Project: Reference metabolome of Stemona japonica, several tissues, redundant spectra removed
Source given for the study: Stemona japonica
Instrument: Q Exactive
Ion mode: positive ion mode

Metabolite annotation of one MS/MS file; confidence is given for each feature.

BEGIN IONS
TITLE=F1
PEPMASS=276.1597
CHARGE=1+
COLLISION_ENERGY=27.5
69.0344 73 C4H5O+
81.0343 41 C5H5O+
81.0705 26 C6H9+
85.0290 155 C4H5O2+
87.0447 53 C4H7O2+
97.0289 71 C5H5O2+
99.0446 34 C5H7O2+
105.0703 32 C8H9+
115.0393 140 C5H7O3+
121.0650 55 C8H9O+
127.0392 81 C6H7O3+
133.0650 46 C9H9O+
133.1013 47 C10H13+
145.0495 48
150.0915 38 C9H12NO+
161.0962 57 C11H13O+
200.1071 33 C13H14NO+ (loss of C3H8O2)
208.1333 43 C12H18NO2+ (loss of C4H4O)
230.1539 67 C15H20NO+ (loss of CH2O2)
241.0706 32
258.1487 41 C16H20NO2+ (loss of H2O)
276.1595 999 C16H22NO3+ (precursor)
END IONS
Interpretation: Best formula C16H21NO3 as [M+H]+; not identified further.

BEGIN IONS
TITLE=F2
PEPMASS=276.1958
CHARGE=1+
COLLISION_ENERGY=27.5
70.0659 21 C4H8N+
79.0549 13
81.0706 113 C6H9+
82.0658 12
83.0736 12
84.0814 163 C5H10N+
96.0813 330 C6H10N+
97.0892 76
109.0653 35 C7H9O+
110.0968 83 C7H12N+
111.0444 5
122.0968 12
124.1123 13
136.1121 10
137.0598 134 C8H9O2+
137.1197 12
138.1277 78 C9H16N+
139.1356 45
140.1432 9
164.1436 71 C11H18N+
248.1999 6
276.1958 999 C17H26NO2+ (precursor)
END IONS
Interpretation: Composition C17H26NO2+; not identified further. (p = 0.99)

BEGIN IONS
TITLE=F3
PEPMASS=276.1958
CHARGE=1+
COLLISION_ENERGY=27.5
69.0343 12 C4H5O+
70.0657 14 C4H8N+
79.0548 11 C6H7+
81.0705 93 C6H9+
82.0658 7
84.0814 129 C5H10N+
85.0290 28 C4H5O2+
96.0813 238 C6H10N+
97.0286 8
97.0892 73
109.0652 30 C7H9O+
110.0968 66 C7H12N+
115.0391 26
122.0968 10 C8H12N+
127.0389 13
137.0598 121 C8H9O2+
137.1197 13
138.1278 61 C9H16N+
139.1356 45
140.1435 14 C9H18N+
164.1436 59 C11H18N+
276.1957 999 C17H26NO2+ (precursor)
END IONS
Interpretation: Composition C17H26NO2+; not identified further. (p = 0.99)

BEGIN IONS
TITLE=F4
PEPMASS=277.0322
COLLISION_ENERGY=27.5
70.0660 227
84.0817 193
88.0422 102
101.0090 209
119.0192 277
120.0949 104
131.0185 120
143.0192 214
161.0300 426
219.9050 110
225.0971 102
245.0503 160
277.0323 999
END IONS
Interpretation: Not annotated.

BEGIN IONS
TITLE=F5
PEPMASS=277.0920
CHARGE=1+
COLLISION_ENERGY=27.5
53.0396 45
55.0188 44 C3H3O+
57.0344 97 C3H5O+
61.0292 75 C2H5O2+
69.0343 543 C4H5O+
71.0500 41 C4H7O+
73.0292 68 C3H5O2+
81.0342 266 C5H5O+
85.0291 999 C4H5O2+
87.0447 400 C4H7O2+
97.0290 333 C5H5O2+
99.0446 113 C5H7O2+
101.0238 46 C4H5O3+
103.0395 46 C4H7O3+
109.0288 172 C6H5O2+
115.0393 952 C5H7O3+
127.0392 610 C6H7O3+
133.0498 48 C5H9O4+
145.0496 269 C6H9O4+
154.1231 33
250.1804 130
259.0809 90 C11H15O7+ (loss of H2O)
END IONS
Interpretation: Composition C11H17O8+; not identified further. (p = 1.00)

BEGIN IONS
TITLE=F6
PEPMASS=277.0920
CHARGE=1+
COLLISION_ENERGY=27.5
53.0395 24
55.0186 27
57.0344 83 C3H5O+
61.0293 38
69.0343 395 C4H5O+
71.0135 16
71.0500 30
73.0291 65 C3H5O2+
81.0342 193 C5H5O+
85.0290 882 C4H5O2+
87.0447 364 C4H7O2+
91.0394 18
97.0289 255 C5H5O2+
99.0445 93 C5H7O2+
101.0238 42 C4H5O3+
103.0394 40 C4H7O3+
109.0288 132 C6H5O2+
115.0393 999 C5H7O3+
127.0391 436 C6H7O3+
133.0496 59 C5H9O4+
145.0496 223 C6H9O4+
259.0813 50 C11H15O7+ (loss of H2O)
END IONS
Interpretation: Composition C11H17O8+; not identified further. (p = 1.00)

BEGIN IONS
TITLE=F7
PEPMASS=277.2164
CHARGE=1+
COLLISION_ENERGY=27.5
55.0551 165 C4H7+
67.0550 326 C5H7+
69.0707 151 C5H9+
71.0863 177 C5H11+
79.0549 311 C6H7+
81.0705 397 C6H9+
83.0862 103 C6H11+
91.0548 205 C7H7+
93.0704 465 C7H9+
95.0497 212 C6H7O+
95.0860 263 C7H11+
99.0809 156 C6H11O+
105.0703 158 C8H9+
107.0859 240 C8H11+
109.1015 100 C8H13+
119.0857 155 C9H11+
121.1014 167 C9H13+
133.1012 117 C10H13+
135.1170 136 C10H15+
161.1325 105 C12H17+
259.2058 132 C18H27O+ (loss of H2O)
277.2165 999 C18H29O2+ (precursor)
END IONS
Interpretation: Composition C18H29O2+; not identified further. (p = 1.00)

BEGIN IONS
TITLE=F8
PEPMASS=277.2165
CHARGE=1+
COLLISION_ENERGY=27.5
53.0395 156 C4H5+
55.0551 255 C4H7+
67.0551 671 C5H7+
69.0707 414 C5H9+
79.0550 489 C6H7+
81.0342 706 C5H5O+
81.0706 562 C6H9+
83.0498 165 C5H7O+
91.0548 317 C7H7+
93.0705 585 C7H9+
95.0497 478 C6H7O+
95.0861 256 C7H11+
105.0703 300 C8H9+
107.0860 305 C8H11+
109.1016 189 C8H13+
119.0859 177 C9H11+
121.1015 135 C9H13+
133.1013 181 C10H13+
147.1168 148 C11H15+
151.1119 430 C10H15O+
165.1275 141 C11H17O+
277.2166 999 C18H29O2+ (precursor)
END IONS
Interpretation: Composition C18H29O2+; not identified further. (p = 1.00)
